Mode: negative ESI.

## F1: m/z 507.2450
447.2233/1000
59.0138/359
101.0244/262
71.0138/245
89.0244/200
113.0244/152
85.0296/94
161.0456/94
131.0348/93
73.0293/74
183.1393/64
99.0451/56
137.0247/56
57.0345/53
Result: Ion formula C23H39O12-; adduct and structure open. Likely class: Prenol lipids. (p = 1.00). Collision energy 27.5.
Fragment ions: 447.2233 C21H35O10- (C2H4O2 lost); 183.1393 C11H19O2-; 161.0456 C6H9O5-; 137.0247 C7H5O3-; 131.0348 C5H7O4-; 113.0244 C5H5O3-; 101.0244 C4H5O3-; 99.0451 C5H7O2-; 89.0244 C3H5O3-; 85.0296 C4H5O2-; 73.0293 C3H5O2-; 71.0138 C3H3O2-; 59.0138 C2H3O2-; 57.0345 C3H5O-

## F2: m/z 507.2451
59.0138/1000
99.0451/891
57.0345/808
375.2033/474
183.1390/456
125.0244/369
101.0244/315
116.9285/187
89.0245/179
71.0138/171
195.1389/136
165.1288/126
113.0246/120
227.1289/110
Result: Ion formula C23H39O12-; adduct and structure open. (p = 1.00). Collision energy 27.5.
Fragment ions: 375.2033 C18H31O8-; 227.1289 C12H19O4-; 195.1389 C12H19O2-; 183.1390 C11H19O2-; 165.1288 C11H17O-; 125.0244 C6H5O3-; 113.0246 C5H5O3-; 101.0244 C4H5O3-; 99.0451 C5H7O2-; 89.0245 C3H5O3-; 71.0138 C3H3O2-; 59.0138 C2H3O2-; 57.0345 C3H5O-

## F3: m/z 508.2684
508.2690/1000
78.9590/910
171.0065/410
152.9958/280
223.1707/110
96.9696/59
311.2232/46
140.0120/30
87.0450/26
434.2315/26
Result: Ion C23H43NO9P-, likely [M-H]- of C23H44NO9P; structure open. (p = 0.92). Collision energy 27.5.
Fragment ions: 508.2690 precursor; 311.2232 C18H31O4-; 223.1707 C14H23O2-; 171.0065 C3H8O6P-; 152.9958 C3H6O5P-; 96.9696 H2O4P-; 78.9590 O3P-

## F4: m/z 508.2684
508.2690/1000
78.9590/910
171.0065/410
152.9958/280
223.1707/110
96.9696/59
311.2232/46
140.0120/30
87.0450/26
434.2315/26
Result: Ion C23H43NO9P-, likely [M-H]- of C23H44NO9P; structure open. (p = 0.92). Collision energy 27.5.
Fragment ions: 508.2690 precursor; 311.2232 C18H31O4-; 223.1707 C14H23O2-; 171.0065 C3H8O6P-; 152.9958 C3H6O5P-; 96.9696 H2O4P-; 78.9590 O3P-

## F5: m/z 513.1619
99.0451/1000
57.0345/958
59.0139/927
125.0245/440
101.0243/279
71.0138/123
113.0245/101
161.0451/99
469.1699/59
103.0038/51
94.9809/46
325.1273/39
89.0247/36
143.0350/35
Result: Ion C23H29O13-, likely [M-H]- of C23H30O13; structure open. (p = 0.96). Collision energy 27.5.
Fragment ions: 161.0451 C6H9O5-; 125.0245 C6H5O3-; 113.0245 C5H5O3-; 103.0038 C3H3O4-; 101.0243 C4H5O3-; 99.0451 C5H7O2-; 71.0138 C3H3O2-; 59.0139 C2H3O2-; 57.0345 C3H5O-

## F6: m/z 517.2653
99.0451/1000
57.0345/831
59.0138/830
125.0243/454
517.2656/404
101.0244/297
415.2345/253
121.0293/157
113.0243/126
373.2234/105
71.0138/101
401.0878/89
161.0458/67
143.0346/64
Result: Ion formula C25H41O11-; adduct and structure open. (p = 1.00). Collision energy 27.5.
Fragment ions: 517.2656 precursor; 415.2345 C21H35O8-; 373.2234 C19H33O7-; 161.0458 C6H9O5-; 143.0346 C6H7O4-; 125.0243 C6H5O3-; 121.0293 C7H5O2-; 113.0243 C5H5O3-; 101.0244 C4H5O3-; 99.0451 C5H7O2-; 71.0138 C3H3O2-; 59.0138 C2H3O2-; 57.0345 C3H5O-

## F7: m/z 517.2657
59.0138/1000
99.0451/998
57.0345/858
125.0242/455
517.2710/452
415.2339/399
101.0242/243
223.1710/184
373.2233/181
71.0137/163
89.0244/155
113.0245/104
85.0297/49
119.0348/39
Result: Ion formula C25H41O11-; adduct and structure open. (p = 1.00). Collision energy 27.5.
Fragment ions: 517.2710 precursor; 415.2339 C21H35O8-; 373.2233 C19H33O7-; 223.1710 C14H23O2-; 125.0242 C6H5O3-; 113.0245 C5H5O3-; 101.0242 C4H5O3-; 99.0451 C5H7O2-; 89.0244 C3H5O3-; 85.0297 C4H5O2-; 71.0137 C3H3O2-; 59.0138 C2H3O2-; 57.0345 C3H5O-

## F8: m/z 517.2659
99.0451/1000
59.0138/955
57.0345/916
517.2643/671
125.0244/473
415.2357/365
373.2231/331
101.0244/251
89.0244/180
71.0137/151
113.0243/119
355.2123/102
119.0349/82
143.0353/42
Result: Ion formula C25H41O11-; adduct and structure open. (p = 1.00). Collision energy 27.5.
Fragment ions: 517.2643 precursor; 415.2357 C21H35O8-; 373.2231 C19H33O7-; 355.2123 C19H31O6-; 143.0353 C6H7O4-; 125.0244 C6H5O3-; 119.0349 C4H7O4-; 113.0243 C5H5O3-; 101.0244 C4H5O3-; 99.0451 C5H7O2-; 89.0244 C3H5O3-; 71.0137 C3H3O2-; 59.0138 C2H3O2-; 57.0345 C3H5O-

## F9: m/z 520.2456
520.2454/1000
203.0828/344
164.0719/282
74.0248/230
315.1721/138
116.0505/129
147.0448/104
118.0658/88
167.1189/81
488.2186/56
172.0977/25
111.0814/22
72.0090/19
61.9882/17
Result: Ion C29H34N3O6-, likely [M-H]- of C29H35N3O6; structure open. Likely class: Carboxylic acids and derivatives. (p = 1.00). Collision energy 27.5.
Fragment ions: 520.2454 precursor; 488.2186 C28H30N3O5- (CH4O lost); 315.1721 C18H23N2O3-; 203.0828 C11H11N2O2-; 172.0977 C8H14NO3-; 167.1189 C9H15N2O-; 164.0719 C9H10NO2-; 147.0448 C9H7O2-; 118.0658 C8H8N-; 116.0505 C8H6N-; 111.0814 C7H11O-; 74.0248 C2H4NO2-; 72.0090 C2H2NO2-

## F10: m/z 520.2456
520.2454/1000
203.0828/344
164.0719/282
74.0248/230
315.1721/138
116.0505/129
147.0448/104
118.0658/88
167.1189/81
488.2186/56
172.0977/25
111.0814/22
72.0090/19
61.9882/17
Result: Ion C29H34N3O6-, likely [M-H]- of C29H35N3O6; structure open. Likely class: Carboxylic acids and derivatives. (p = 1.00). Collision energy 27.5.
Fragment ions: 520.2454 precursor; 488.2186 C28H30N3O5- (CH4O lost); 315.1721 C18H23N2O3-; 203.0828 C11H11N2O2-; 172.0977 C8H14NO3-; 167.1189 C9H15N2O-; 164.0719 C9H10NO2-; 147.0448 C9H7O2-; 118.0658 C8H8N-; 116.0505 C8H6N-; 111.0814 C7H11O-; 74.0248 C2H4NO2-; 72.0090 C2H2NO2-

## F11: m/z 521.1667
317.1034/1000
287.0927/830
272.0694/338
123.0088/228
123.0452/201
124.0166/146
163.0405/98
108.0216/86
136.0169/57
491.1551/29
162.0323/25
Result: Ion C25H29O12-, likely [M-H]- of C25H30O12; structure open. (p = 0.99). Collision energy 27.5.
Fragment ions: 317.1034 C17H17O6-; 287.0927 C16H15O5-; 272.0694 C15H12O5-•; 163.0405 C9H7O3-; 124.0166 C6H4O3-•; 123.0452 C7H7O2-

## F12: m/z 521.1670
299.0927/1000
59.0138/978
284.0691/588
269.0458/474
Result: Ion formula C25H29O12-; adduct and structure open. (p = 0.95). Collision energy 27.5.
Fragment ions: 299.0927 C17H15O5-; 284.0691 C16H12O5-•; 269.0458 C15H9O5-; 59.0138 C2H3O2-

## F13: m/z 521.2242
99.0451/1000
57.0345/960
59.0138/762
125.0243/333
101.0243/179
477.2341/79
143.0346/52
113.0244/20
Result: Ion formula C23H37O13-; adduct and structure open. (p = 0.95). Collision energy 27.5.
Fragment ions: 477.2341 C22H37O11- (CO2 lost); 143.0346 C6H7O4-; 125.0243 C6H5O3-; 101.0243 C4H5O3-; 99.0451 C5H7O2-; 59.0138 C2H3O2-; 57.0345 C3H5O-

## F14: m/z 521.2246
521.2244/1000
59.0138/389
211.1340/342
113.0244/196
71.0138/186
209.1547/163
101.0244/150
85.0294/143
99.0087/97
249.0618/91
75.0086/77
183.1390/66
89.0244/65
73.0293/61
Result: Ion C23H37O13-, likely [M-H]- of C23H38O13; structure open. (p = 0.95). Collision energy 27.5.
Fragment ions: 521.2244 precursor; 249.0618 C9H13O8-; 211.1340 C12H19O3-; 209.1547 C13H21O2-; 183.1390 C11H19O2-; 113.0244 C5H5O3-; 101.0244 C4H5O3-; 99.0087 C4H3O3-; 89.0244 C3H5O3-; 85.0294 C4H5O2-; 75.0086 C2H3O3-; 73.0293 C3H5O2-; 71.0138 C3H3O2-; 59.0138 C2H3O2-

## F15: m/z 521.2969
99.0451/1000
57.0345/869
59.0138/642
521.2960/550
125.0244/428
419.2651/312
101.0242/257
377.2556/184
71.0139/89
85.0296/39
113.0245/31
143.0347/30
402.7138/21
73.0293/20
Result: Ion formula C25H45O11-; adduct and structure open. (p = 0.99). Collision energy 27.5.
Fragment ions: 521.2960 precursor; 419.2651 C21H39O8-; 377.2556 C19H37O7-; 125.0244 C6H5O3-; 101.0242 C4H5O3-; 99.0451 C5H7O2-; 71.0139 C3H3O2-; 59.0138 C2H3O2-; 57.0345 C3H5O-

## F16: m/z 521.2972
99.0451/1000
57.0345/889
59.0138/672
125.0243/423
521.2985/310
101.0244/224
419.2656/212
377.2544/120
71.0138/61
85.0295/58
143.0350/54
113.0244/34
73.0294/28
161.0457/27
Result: Ion formula C25H45O11-; adduct and structure open. (p = 0.99). Collision energy 27.5.
Fragment ions: 521.2985 precursor; 419.2656 C21H39O8-; 377.2544 C19H37O7-; 143.0350 C6H7O4-; 125.0243 C6H5O3-; 101.0244 C4H5O3-; 99.0451 C5H7O2-; 85.0295 C4H5O2-; 71.0138 C3H3O2-; 59.0138 C2H3O2-; 57.0345 C3H5O-

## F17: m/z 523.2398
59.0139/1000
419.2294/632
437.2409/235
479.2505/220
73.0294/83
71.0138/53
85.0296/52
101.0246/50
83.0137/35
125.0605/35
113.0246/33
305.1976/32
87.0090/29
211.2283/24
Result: Tentative composition C23H39O13-. (p = 0.81). Collision energy 27.5.
Fragment ions: 479.2505 C22H39O11- (CO2 lost); 437.2409 C20H37O10- (C3H2O3 lost); 419.2294 C20H35O9-; 101.0246 C4H5O3-; 85.0296 C4H5O2-; 73.0294 C3H5O2-; 71.0138 C3H3O2-; 59.0139 C2H3O2-

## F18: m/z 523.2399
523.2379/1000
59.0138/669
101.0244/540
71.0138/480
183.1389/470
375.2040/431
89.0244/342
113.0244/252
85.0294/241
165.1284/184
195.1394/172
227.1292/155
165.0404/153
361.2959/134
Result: Ion formula C23H39O13-; adduct and structure open. (p = 0.90). Collision energy 27.5.
Fragment ions: 523.2379 precursor; 375.2040 C18H31O8-; 227.1292 C12H19O4-; 195.1394 C12H19O2-; 183.1389 C11H19O2-; 165.1284 C11H17O-; 165.0404 C5H9O6-; 113.0244 C5H5O3-; 101.0244 C4H5O3-; 89.0244 C3H5O3-; 85.0294 C4H5O2-; 71.0138 C3H3O2-; 59.0138 C2H3O2-

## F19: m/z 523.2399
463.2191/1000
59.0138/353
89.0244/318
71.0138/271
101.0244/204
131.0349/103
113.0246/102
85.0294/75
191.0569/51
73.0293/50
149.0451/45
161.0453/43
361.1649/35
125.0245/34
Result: Ion formula C23H39O13-; adduct and structure open. (p = 1.00). Collision energy 27.5.
Fragment ions: 463.2191 C21H35O11- (C2H4O2 lost); 191.0569 C7H11O6-; 161.0453 C6H9O5-; 149.0451 C5H9O5-; 131.0349 C5H7O4-; 113.0246 C5H5O3-; 101.0244 C4H5O3-; 89.0244 C3H5O3-; 85.0294 C4H5O2-; 73.0293 C3H5O2-; 71.0138 C3H3O2-; 59.0138 C2H3O2-

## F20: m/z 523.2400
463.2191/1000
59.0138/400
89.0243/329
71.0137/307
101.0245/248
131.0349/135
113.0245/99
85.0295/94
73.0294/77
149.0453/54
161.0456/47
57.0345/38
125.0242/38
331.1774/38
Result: Ion formula C23H39O13-; adduct and structure open. (p = 1.00). Collision energy 27.5.
Fragment ions: 463.2191 C21H35O11- (C2H4O2 lost); 161.0456 C6H9O5-; 149.0453 C5H9O5-; 131.0349 C5H7O4-; 113.0245 C5H5O3-; 101.0245 C4H5O3-; 89.0243 C3H5O3-; 85.0295 C4H5O2-; 73.0294 C3H5O2-; 71.0137 C3H3O2-; 59.0138 C2H3O2-

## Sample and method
Species named by the depositors: Astragalus membranaceus
Mass spectrometer: Q Exactive
Title: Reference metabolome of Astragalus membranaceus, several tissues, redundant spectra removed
